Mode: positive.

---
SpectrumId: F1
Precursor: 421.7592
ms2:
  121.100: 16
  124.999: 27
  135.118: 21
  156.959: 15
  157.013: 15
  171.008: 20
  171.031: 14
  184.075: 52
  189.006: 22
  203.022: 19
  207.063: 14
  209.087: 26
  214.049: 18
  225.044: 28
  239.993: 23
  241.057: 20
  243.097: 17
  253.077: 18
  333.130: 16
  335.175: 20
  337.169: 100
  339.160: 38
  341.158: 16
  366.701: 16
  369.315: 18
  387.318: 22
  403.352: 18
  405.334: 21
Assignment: Unknown. tR 5.3 min.

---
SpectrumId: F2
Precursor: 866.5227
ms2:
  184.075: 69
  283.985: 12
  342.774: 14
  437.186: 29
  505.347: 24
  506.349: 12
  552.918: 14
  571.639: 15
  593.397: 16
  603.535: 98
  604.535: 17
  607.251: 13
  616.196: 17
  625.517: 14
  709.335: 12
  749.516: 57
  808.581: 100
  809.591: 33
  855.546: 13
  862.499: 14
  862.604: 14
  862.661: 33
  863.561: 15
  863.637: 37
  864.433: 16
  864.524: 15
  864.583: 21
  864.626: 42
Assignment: Not annotated. tR 5.8 min.

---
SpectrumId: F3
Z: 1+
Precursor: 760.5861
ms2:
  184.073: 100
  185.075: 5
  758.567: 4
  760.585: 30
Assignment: C42H83NO8P+; most likely C42H82NO8P as [M+H]+. No structure assigned. Class: Glycerophospholipids. Confidence 0.98. tR 5.9 min.

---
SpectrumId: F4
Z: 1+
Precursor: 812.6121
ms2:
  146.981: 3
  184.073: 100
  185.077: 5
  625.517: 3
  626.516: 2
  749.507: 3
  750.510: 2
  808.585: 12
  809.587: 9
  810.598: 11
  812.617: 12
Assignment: C46H87NO8P+; most likely C46H86NO8P as [M+H]+. No structure assigned. Class: Glycerophospholipids. Confidence 0.98. tR 5.5 min.

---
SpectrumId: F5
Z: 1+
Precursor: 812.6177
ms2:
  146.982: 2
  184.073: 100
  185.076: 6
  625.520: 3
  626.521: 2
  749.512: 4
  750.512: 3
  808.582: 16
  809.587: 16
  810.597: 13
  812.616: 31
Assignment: C46H87NO8P+; most likely C46H86NO8P as [M+H]+. No structure assigned. Class: Glycerophospholipids. Confidence 0.97. tR 5.9 min.

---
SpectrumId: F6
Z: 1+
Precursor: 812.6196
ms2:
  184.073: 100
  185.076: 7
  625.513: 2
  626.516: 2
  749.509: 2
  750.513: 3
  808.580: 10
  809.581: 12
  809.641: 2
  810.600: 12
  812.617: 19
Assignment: Level 3: PC 38:3 | C46H86NO8P | [M+H]+. tR 5.4 min.

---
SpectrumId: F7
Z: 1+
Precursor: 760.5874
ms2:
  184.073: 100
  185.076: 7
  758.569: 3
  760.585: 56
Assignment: C42H83NO8P+; most likely C42H82NO8P as [M+H]+. No structure assigned. Class: Glycerophospholipids. Confidence 0.96. tR 5.3 min.

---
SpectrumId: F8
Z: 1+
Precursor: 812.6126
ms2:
  146.981: 2
  184.073: 100
  185.076: 6
  625.518: 4  # C34H74O7P+
  626.517: 2
  749.512: 3
  808.584: 9
  809.588: 11
  810.595: 9
  812.617: 19  # C46H87NO8P+ precursor
Assignment: C46H87NO8P+; most likely C46H86NO8P as [M+H]+. No structure assigned. Class: Glycerophospholipids. Confidence 0.98. tR 5.7 min.

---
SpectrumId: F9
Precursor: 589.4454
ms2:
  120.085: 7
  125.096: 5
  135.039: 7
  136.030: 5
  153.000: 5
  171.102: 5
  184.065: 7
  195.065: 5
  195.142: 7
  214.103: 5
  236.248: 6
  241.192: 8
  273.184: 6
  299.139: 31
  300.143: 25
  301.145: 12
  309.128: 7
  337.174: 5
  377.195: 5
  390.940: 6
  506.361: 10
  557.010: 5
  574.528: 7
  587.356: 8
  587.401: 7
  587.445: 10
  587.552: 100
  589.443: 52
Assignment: No confident match or formula. tR 5.9 min.

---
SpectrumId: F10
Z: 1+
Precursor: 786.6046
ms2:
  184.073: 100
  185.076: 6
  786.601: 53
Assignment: Composition C44H85NO8P+; not identified further. Confidence 1.00. tR 5.6 min.

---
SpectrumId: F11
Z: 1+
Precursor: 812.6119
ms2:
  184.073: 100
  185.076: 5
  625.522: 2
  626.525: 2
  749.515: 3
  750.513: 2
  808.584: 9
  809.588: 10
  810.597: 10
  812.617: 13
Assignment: [M+H]+ of PC 38:3, C46H86NO8P (rule-based lipid annotation). tR 5.4 min.

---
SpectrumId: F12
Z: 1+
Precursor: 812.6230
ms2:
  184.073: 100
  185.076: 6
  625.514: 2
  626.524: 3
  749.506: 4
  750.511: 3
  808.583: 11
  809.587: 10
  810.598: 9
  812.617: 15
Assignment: C46H87NO8P+; most likely C46H86NO8P as [M+H]+. No structure assigned. Class: Glycerophospholipids. Confidence 0.98. tR 5.6 min.

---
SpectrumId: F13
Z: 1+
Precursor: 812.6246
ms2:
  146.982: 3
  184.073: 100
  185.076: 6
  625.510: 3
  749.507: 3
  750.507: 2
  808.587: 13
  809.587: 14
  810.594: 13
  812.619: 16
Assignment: C46H87NO8P+; most likely C46H86NO8P as [M+H]+. No structure assigned. Confidence 0.98. tR 5.3 min.

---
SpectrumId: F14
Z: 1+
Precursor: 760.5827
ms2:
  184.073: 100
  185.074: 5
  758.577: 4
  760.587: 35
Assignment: C42H83NO8P+; most likely C42H82NO8P as [M+H]+. No structure assigned. Class: Glycerophospholipids. Confidence 0.96. tR 5.9 min.

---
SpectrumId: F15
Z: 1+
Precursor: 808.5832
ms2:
  86.095: 2  # C5H12N+
  146.982: 9  # C2H5NaO4P+
  184.073: 9
  185.075: 1
  465.241: 1
  469.269: 1
  603.533: 5
  604.537: 2
  605.546: 1
  625.517: 15
  626.519: 6
  627.521: 2
  749.510: 19  # C41H75NaO8P+ loss of C3H9N
  750.514: 9
  751.519: 3
  752.528: 1
  806.565: 1
  808.583: 100  # C44H84NNaO8P+ precursor
Assignment: Composition C44H84NNaO8P+; not identified further. Class: Glycerophospholipids. Confidence 0.95. tR 5.8 min.

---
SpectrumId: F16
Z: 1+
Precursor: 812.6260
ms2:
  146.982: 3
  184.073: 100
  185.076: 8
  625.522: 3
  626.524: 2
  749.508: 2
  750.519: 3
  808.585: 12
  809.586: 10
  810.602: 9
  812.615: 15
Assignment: [M+H]+ of PC 38:3, C46H86NO8P. Confidence 0.97. tR 5.5 min.

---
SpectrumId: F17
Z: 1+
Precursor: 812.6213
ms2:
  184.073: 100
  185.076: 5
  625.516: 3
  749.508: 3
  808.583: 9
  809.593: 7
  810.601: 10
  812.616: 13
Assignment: [M+H]+ of PC 38:3, C46H86NO8P. Confidence 0.97. tR 5.4 min.

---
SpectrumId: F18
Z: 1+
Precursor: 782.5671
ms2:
  146.981: 5  # C2H5NaO4P+
  184.073: 100
  185.077: 4
  599.503: 6
  600.504: 3
  723.493: 7  # C39H73NaO8P+ loss of C3H9N
  724.494: 4
  780.553: 4
  782.567: 34  # C42H82NNaO8P+ precursor
Assignment: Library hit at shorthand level: PC 34:1 | C42H82NO8P | [M+Na]+. Only the total of carbons and double bonds is known. tR 5.8 min.

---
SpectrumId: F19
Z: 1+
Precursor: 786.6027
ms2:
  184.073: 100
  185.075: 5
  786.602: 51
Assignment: Composition C44H85NO8P+; not identified further. Confidence 0.96. tR 5.9 min.

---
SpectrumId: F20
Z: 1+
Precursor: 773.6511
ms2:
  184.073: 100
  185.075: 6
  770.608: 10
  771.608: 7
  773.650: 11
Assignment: SM 39:1;O2, C44H89N2O6P, [M+H]+; sphingomyelin by its class-specific fragments. Only the total of carbons and double bonds is known. tR 5.3 min.

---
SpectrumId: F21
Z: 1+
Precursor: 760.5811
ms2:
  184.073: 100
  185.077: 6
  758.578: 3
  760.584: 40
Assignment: C42H83NO8P+; most likely C42H82NO8P as [M+H]+. No structure assigned. Class: Glycerophospholipids. Confidence 0.96. tR 5.7 min.

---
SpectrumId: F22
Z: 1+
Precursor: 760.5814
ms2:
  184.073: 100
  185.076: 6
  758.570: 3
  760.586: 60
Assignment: PC 34:1, C42H82NO8P, [M+H]+; phosphatidylcholine by its class-specific fragments. tR 5.4 min.

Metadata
Source: Homo sapiens
Instrument: maXis
Title: DrugMetabolism
